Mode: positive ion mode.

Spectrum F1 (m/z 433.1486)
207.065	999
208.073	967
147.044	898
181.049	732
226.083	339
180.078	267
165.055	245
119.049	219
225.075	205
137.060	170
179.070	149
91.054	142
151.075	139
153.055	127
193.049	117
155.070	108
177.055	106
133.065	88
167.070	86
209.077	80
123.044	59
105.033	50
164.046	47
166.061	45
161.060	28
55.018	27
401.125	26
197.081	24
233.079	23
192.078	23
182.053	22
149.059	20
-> Ion C22H25O9+, likely [M+H]+ of C22H24O9; structure open. Likely class: Organooxygen compounds. Observed at 234 s.
Structure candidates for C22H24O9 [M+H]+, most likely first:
COc1cc(C(=O)C(CO)Oc2c(OC)cc(C=CC=O)cc2OC)cc(OC)c1O (in silico) 16%
COc1cc(C(C)=O)ccc1OC(CO)C(=O)c1cc(OC)c(OC(C)=O)c(OC)c1 6%
none of these 78%
Peak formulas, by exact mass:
m/z 91.054 C7H7+
m/z 105.033 C7H5O+
m/z 119.049 C8H7O+
m/z 123.044 C7H7O2+
m/z 133.065 C9H9O+
m/z 137.060 C8H9O2+
m/z 147.044 C9H7O2+
m/z 151.075 C9H11O2+
m/z 153.055 C8H9O3+
m/z 155.070 C8H11O3+
m/z 165.055 C9H9O3+
m/z 167.070 C9H11O3+
m/z 177.055 C10H9O3+
m/z 179.070 C10H11O3+
m/z 180.078 C10H12O3+•
m/z 181.049 C9H9O4+
m/z 193.049 C10H9O4+
m/z 207.065 C11H11O4+
m/z 208.073 C11H12O4+•
m/z 225.075 C11H13O5+
m/z 226.083 C11H14O5+•

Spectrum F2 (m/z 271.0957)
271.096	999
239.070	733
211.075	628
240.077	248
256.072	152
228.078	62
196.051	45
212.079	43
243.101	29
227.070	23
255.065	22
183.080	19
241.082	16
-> Ion C16H15O4+, likely [M+H]+ of C16H14O4; structure open. Observed at 235 s.
Structure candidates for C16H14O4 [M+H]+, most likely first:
COc1cc(O)c2c(ccc3cc(OC)c(O)cc32)c1 (in silico) 7%
3,5-dimethoxy-2,7-phenanthrenediol, COc1cc2c(ccc3cc(O)cc(OC)c32)cc1O 6%
COc1cc(O)c2c(ccc3cc(O)c(OC)cc32)c1 (in silico) 3%
none of these 84%
Peak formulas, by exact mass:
m/z 211.075 C14H11O2+
m/z 239.070 C15H11O3+
m/z 240.077 C15H12O3+•
m/z 256.072 C15H12O4+•
m/z 271.096 C16H15O4+ (precursor)

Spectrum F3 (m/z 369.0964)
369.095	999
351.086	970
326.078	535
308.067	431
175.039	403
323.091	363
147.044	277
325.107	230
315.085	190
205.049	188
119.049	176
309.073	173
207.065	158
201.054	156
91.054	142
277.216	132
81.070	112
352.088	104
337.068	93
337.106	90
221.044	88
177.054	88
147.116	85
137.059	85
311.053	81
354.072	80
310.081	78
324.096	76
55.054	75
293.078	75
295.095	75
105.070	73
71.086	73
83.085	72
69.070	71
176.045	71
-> Ion formula C20H17O7+; adduct and structure open. Observed at 231 s.
Peak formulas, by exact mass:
m/z 55.054 C4H7+
m/z 69.070 C5H9+
m/z 81.070 C6H9+
m/z 91.054 C7H7+
m/z 105.070 C8H9+
m/z 119.049 C8H7O+
m/z 137.059 C8H9O2+
m/z 147.044 C9H7O2+
m/z 175.039 C10H7O3+
m/z 177.054 C10H9O3+
m/z 201.054 C12H9O3+
m/z 205.049 C11H9O4+
m/z 207.065 C11H11O4+
m/z 221.044 C11H9O5+
m/z 308.067 C18H12O5+•
m/z 315.085 C17H15O6+
m/z 323.091 C19H15O5+
m/z 325.107 C19H17O5+
m/z 326.078 C18H14O6+•
m/z 351.086 C20H15O6+
m/z 369.095 C20H17O7+ (precursor)

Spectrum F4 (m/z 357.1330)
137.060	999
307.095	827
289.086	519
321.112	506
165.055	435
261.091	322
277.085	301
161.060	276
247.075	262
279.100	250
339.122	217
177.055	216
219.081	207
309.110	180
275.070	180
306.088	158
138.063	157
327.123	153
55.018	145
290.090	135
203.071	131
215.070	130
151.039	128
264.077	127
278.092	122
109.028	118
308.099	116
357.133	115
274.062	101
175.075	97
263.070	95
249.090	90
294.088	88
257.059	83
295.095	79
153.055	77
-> Ion C20H21O6+, likely [M+H]+ of C20H20O6; structure open. Observed at 239 s.
Structure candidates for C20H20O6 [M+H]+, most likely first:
Balanophonin, COc1cc(C2Oc3c(OC)cc(C=CC=O)cc3C2CO)ccc1O 43%
COc1cc2c(cc1O)-c1c(OC)cc(C=CC=O)cc1C(CO)C2O 4%
none of these 53%
Peak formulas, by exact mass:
m/z 55.018 C3H3O+
m/z 109.028 C6H5O2+
m/z 137.060 C8H9O2+
m/z 151.039 C8H7O3+
m/z 153.055 C8H9O3+
m/z 161.060 C10H9O2+
m/z 165.055 C9H9O3+
m/z 175.075 C11H11O2+
m/z 177.055 C10H9O3+
m/z 203.071 C12H11O3+
m/z 215.070 C13H11O3+
m/z 219.081 C16H11O+
m/z 247.075 C17H11O2+
m/z 261.091 C18H13O2+
m/z 263.070 C17H11O3+
m/z 264.077 C17H12O3+•
m/z 274.062 C18H10O3+•
m/z 275.070 C18H11O3+
m/z 277.085 C18H13O3+
m/z 289.086 C19H13O3+
m/z 295.095 C18H15O4+
m/z 306.088 C19H14O4+•
m/z 307.095 C19H15O4+
m/z 321.112 C20H17O4+
m/z 327.123 C19H19O5+
m/z 339.122 C20H19O5+
m/z 357.133 C20H21O6+ (precursor)

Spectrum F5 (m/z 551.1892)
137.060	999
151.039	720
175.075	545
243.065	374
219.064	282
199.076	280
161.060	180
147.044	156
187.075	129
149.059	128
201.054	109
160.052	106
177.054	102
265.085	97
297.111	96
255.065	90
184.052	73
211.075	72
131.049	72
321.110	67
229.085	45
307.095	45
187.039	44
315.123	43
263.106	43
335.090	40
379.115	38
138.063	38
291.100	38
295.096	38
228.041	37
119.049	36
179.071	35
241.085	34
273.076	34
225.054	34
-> Ion C30H31O10+, likely [M+H]+ of C30H30O10; structure open. Observed at 230 s.
Peak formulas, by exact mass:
m/z 131.049 C9H7O+
m/z 137.060 C8H9O2+
m/z 147.044 C9H7O2+
m/z 149.059 C9H9O2+
m/z 151.039 C8H7O3+
m/z 160.052 C10H8O2+•
m/z 161.060 C10H9O2+
m/z 175.075 C11H11O2+
m/z 177.054 C10H9O3+
m/z 187.039 C11H7O3+
m/z 187.075 C12H11O2+
m/z 199.076 C13H11O2+
m/z 201.054 C12H9O3+
m/z 211.075 C14H11O2+
m/z 219.064 C12H11O4+
m/z 229.085 C14H13O3+
m/z 243.065 C14H11O4+
m/z 255.065 C15H11O4+
m/z 263.106 C18H15O2+
m/z 265.085 C17H13O3+
m/z 297.111 C18H17O4+
m/z 315.123 C18H19O5+

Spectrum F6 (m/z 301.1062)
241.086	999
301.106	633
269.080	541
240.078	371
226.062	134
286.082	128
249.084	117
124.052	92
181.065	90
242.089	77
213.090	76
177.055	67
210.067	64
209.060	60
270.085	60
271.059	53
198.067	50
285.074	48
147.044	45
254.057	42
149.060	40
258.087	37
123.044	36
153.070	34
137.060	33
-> C17H16O5, [M+H]+: 3,4,6-trimethoxyphenanthrene-2,7-diol or an isomer (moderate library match). COc1cc2c(ccc3cc(O)c(OC)c(OC)c32)cc1O. Belongs to Benzenoids / Phenanthrenes and derivatives. Observed at 232 s.
Peak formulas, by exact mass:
m/z 147.044 C9H7O2+
m/z 153.070 C12H9+
m/z 181.065 C13H9O+
m/z 209.060 C14H9O2+
m/z 213.090 C14H13O2+
m/z 226.062 C14H10O3+•
m/z 240.078 C15H12O3+•
m/z 241.086 C15H13O3+
m/z 269.080 C16H13O4+
m/z 271.059 C15H11O5+
m/z 286.082 C16H14O5+•
m/z 301.106 C17H17O5+ (precursor)

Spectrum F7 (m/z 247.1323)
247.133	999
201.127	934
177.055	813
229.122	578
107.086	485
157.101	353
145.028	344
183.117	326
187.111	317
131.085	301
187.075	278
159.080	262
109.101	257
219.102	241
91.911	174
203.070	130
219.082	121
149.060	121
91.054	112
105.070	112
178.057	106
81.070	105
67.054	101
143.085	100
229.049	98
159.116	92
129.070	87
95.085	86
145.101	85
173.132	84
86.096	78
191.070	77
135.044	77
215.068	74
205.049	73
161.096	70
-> Ion formula C15H19O3+; adduct and structure open. Observed at 237 s.
Peak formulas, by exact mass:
m/z 67.054 C5H7+
m/z 81.070 C6H9+
m/z 91.054 C7H7+
m/z 95.085 C7H11+
m/z 105.070 C8H9+
m/z 107.086 C8H11+
m/z 109.101 C8H13+
m/z 129.070 C10H9+
m/z 131.085 C10H11+
m/z 135.044 C8H7O2+
m/z 143.085 C11H11+
m/z 145.028 C9H5O2+
m/z 145.101 C11H13+
m/z 149.060 C9H9O2+
m/z 157.101 C12H13+
m/z 159.080 C11H11O+
m/z 159.116 C12H15+
m/z 161.096 C11H13O+
m/z 173.132 C13H17+
m/z 177.055 C10H9O3+
m/z 183.117 C14H15+
m/z 187.075 C12H11O2+
m/z 187.111 C13H15O+
m/z 191.070 C11H11O3+
m/z 201.127 C14H17O+
m/z 203.070 C12H11O3+
m/z 219.102 C13H15O3+
m/z 229.122 C15H17O2+
m/z 247.133 C15H19O3+ (precursor)

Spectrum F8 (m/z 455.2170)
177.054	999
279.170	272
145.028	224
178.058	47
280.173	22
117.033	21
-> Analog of Diferuloyl putrescine (COc1cc(C=CC(=O)NCCCCNC(=O)C=Cc2ccc(O)c(OC)c2)ccc1O); mass difference +14.0157, +CH2. So [M+H]+ of C25H30N2O6. Probably one more CH2 (methylated form or homolog); the site is not known. The link is tentative. Observed at 238 s.
Peak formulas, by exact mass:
m/z 117.033 C8H5O+
m/z 145.028 C9H5O2+
m/z 177.054 C10H9O3+
m/z 279.170 C15H23N2O3+

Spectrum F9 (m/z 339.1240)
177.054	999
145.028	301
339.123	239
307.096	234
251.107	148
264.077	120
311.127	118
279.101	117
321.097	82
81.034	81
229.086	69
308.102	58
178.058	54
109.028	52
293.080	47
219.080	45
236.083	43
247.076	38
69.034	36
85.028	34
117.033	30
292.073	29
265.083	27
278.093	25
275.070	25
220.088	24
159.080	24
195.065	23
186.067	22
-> Ion formula C20H19O5+; adduct and structure open. Observed at 229 s.
Peak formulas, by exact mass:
m/z 81.034 C5H5O+
m/z 109.028 C6H5O2+
m/z 145.028 C9H5O2+
m/z 177.054 C10H9O3+
m/z 219.080 C16H11O+
m/z 229.086 C14H13O3+
m/z 251.107 C17H15O2+
m/z 264.077 C17H12O3+•
m/z 279.101 C18H15O3+
m/z 293.080 C18H13O4+
m/z 307.096 C19H15O4+
m/z 311.127 C19H19O4+
m/z 339.123 C20H19O5+ (precursor)

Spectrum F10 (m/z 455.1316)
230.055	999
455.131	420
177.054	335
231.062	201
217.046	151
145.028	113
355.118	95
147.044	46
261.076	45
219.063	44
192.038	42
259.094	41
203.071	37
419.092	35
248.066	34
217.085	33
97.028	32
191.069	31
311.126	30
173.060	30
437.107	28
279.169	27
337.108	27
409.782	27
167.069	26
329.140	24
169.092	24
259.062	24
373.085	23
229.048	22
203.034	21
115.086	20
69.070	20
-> Ion C22H24NaO9+, likely [M+Na]+ of C22H24O9; structure open. Observed at 236 s.
Structure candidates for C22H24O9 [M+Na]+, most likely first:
COc1cc(C(=O)C(CO)Oc2c(OC)cc(C=CC=O)cc2OC)cc(OC)c1O (in silico) 15%
COC(=O)C=Cc1ccc(OC(CO)C(=O)c2cc(OC)c(O)c(OC)c2)c(OC)c1 (in silico) 7%
none of these 78%
Peak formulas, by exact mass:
m/z 145.028 C9H5O2+
m/z 147.044 C9H7O2+
m/z 177.054 C10H9O3+
m/z 217.046 C10H10NaO4+
m/z 219.063 C10H12NaO4+
m/z 230.055 C11H11NaO4+•
m/z 231.062 C11H12NaO4+
m/z 259.094 C13H16NaO4+
m/z 261.076 C14H13O5+
m/z 355.118 C20H19O6+
m/z 455.131 C22H24NaO9+ (precursor)

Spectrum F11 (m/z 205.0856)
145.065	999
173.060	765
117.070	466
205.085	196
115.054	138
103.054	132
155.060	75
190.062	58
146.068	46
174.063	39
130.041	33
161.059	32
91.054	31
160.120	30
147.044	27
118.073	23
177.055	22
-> Level 3: related to the [M+H-H2O]+ ion of Sinapyl alcohol, COc1cc(C=CCO)cc(OC)c1O, with +C (+12.0000 Da). Ion formula C12H13O3+. Observed at 231 s.
Peak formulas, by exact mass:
m/z 91.054 C7H7+
m/z 103.054 C8H7+
m/z 115.054 C9H7+
m/z 117.070 C9H9+
m/z 145.065 C10H9O+
m/z 147.044 C9H7O2+
m/z 161.059 C10H9O2+
m/z 173.060 C11H9O2+
m/z 177.055 C10H9O3+
m/z 205.085 C12H13O3+ (precursor)

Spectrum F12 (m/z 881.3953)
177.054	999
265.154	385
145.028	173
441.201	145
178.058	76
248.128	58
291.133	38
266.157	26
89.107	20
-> Ion formula C48H57N4O12+; adduct and structure open. Likely class: Cinnamic acids and derivatives. Observed at 228 s.
Structure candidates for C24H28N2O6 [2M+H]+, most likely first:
Diferuloyl putrescine, COc1cc(C=CC(=O)NCCCCNC(=O)C=Cc2ccc(O)c(OC)c2)ccc1O 30%
none of these 70%
Peak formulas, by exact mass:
m/z 145.028 C9H5O2+
m/z 177.054 C10H9O3+
m/z 248.128 C14H18NO3+
m/z 265.154 C14H21N2O3+
m/z 441.201 C24H29N2O6+

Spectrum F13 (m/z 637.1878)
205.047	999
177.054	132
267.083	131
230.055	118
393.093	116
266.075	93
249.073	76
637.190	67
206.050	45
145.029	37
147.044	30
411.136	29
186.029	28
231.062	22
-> Ion C31H34NaO13+, likely [M+Na]+ of C31H34O13; structure open. Observed at 240 s.
Peak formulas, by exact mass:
m/z 177.054 C10H9O3+
m/z 205.047 C9H10NaO4+
m/z 230.055 C11H11NaO4+•
m/z 249.073 C11H14NaO5+
m/z 267.083 C11H16NaO6+
m/z 393.093 C20H18NaO7+
m/z 637.190 C31H34NaO13+ (precursor)

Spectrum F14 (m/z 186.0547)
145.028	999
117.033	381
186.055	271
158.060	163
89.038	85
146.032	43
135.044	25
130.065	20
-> Ion formula C11H8NO2+; adduct and structure open. Observed at 227 s.
Peak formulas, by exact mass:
m/z 89.038 C7H5+
m/z 117.033 C8H5O+
m/z 145.028 C9H5O2+
m/z 158.060 C10H8NO+
m/z 186.055 C11H8NO2+ (precursor)

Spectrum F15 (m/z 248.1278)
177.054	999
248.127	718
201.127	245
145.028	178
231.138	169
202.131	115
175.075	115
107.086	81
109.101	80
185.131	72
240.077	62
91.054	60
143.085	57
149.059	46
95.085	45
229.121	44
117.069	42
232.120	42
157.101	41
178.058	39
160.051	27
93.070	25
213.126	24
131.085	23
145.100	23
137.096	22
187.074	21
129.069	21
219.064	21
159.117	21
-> Ion formula C14H18NO3+; adduct and structure open. Likely class: Cinnamic acids and derivatives. Observed at 229 s.
Peak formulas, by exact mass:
m/z 91.054 C7H7+
m/z 95.085 C7H11+
m/z 107.086 C8H11+
m/z 109.101 C8H13+
m/z 117.069 C9H9+
m/z 143.085 C11H11+
m/z 145.028 C9H5O2+
m/z 149.059 C9H9O2+
m/z 157.101 C12H13+
m/z 175.075 C11H11O2+
m/z 177.054 C10H9O3+
m/z 248.127 C14H18NO3+ (precursor)

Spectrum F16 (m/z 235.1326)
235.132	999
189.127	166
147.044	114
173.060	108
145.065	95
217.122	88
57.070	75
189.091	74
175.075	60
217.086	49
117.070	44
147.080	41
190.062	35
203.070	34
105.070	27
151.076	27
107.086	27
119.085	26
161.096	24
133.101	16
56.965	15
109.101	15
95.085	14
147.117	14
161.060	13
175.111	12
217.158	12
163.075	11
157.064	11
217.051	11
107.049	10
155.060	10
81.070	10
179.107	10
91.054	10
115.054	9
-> Ion formula C14H19O3+; adduct and structure open. Observed at 230 s.
Peak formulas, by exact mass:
m/z 57.070 C4H9+
m/z 81.070 C6H9+
m/z 91.054 C7H7+
m/z 95.085 C7H11+
m/z 105.070 C8H9+
m/z 107.049 C7H7O+
m/z 107.086 C8H11+
m/z 109.101 C8H13+
m/z 115.054 C9H7+
m/z 117.070 C9H9+
m/z 119.085 C9H11+
m/z 133.101 C10H13+
m/z 145.065 C10H9O+
m/z 147.044 C9H7O2+
m/z 147.080 C10H11O+
m/z 147.117 C11H15+
m/z 151.076 C9H11O2+
m/z 157.064 C11H9O+
m/z 161.060 C10H9O2+
m/z 161.096 C11H13O+
m/z 163.075 C10H11O2+
m/z 173.060 C11H9O2+
m/z 175.075 C11H11O2+
m/z 175.111 C12H15O+
m/z 179.107 C11H15O2+
m/z 189.091 C12H13O2+
m/z 189.127 C13H17O+
m/z 217.122 C14H17O2+
m/z 235.132 C14H19O3+ (precursor)

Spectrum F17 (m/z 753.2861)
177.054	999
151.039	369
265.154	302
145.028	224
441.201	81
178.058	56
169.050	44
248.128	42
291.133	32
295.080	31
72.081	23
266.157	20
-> Ion C38H45N2O14+, likely [M+H]+ of C38H44N2O14; structure open. Observed at 233 s.
Structure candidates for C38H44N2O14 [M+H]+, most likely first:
COc1cc(C=CC(=O)NCCCCNC(=O)C=Cc2ccc(OC3OC(COC(=O)c4ccc(O)c(OC)c4)C(O)C(O)C3O)c(OC)c2)ccc1O (in silico) 17%
none of these 83%
Peak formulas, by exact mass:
m/z 145.028 C9H5O2+
m/z 151.039 C8H7O3+
m/z 169.050 C8H9O4+
m/z 177.054 C10H9O3+
m/z 248.128 C14H18NO3+
m/z 265.154 C14H21N2O3+
m/z 441.201 C24H29N2O6+

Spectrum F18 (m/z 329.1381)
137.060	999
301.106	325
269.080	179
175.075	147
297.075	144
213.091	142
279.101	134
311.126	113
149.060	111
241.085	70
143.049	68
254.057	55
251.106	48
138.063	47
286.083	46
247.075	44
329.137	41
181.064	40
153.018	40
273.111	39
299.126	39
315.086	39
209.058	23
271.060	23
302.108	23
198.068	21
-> Best ion formula, uncertain: C19H21O5+. This ion alone may not settle the call. Observed at 233 s.
Peak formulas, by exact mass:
m/z 137.060 C8H9O2+
m/z 143.049 C10H7O+
m/z 149.060 C9H9O2+
m/z 175.075 C11H11O2+
m/z 213.091 C14H13O2+
m/z 241.085 C15H13O3+
m/z 247.075 C17H11O2+
m/z 251.106 C17H15O2+
m/z 269.080 C16H13O4+
m/z 279.101 C18H15O3+
m/z 301.106 C17H17O5+
m/z 329.137 C19H21O5+ (precursor)

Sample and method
Source given for the study: C57BL/6N
MS platform: Q Exactive
Sample metadata: method: C18 reverse phase, positive mode, Q Exactive; latitude and longitude as deposited: 42.06 N, 87.67 W; time: necropsy; material: rodent bedding; extract: methanol-water (1:1)
Dataset: ONR Primary - Stool
Accession: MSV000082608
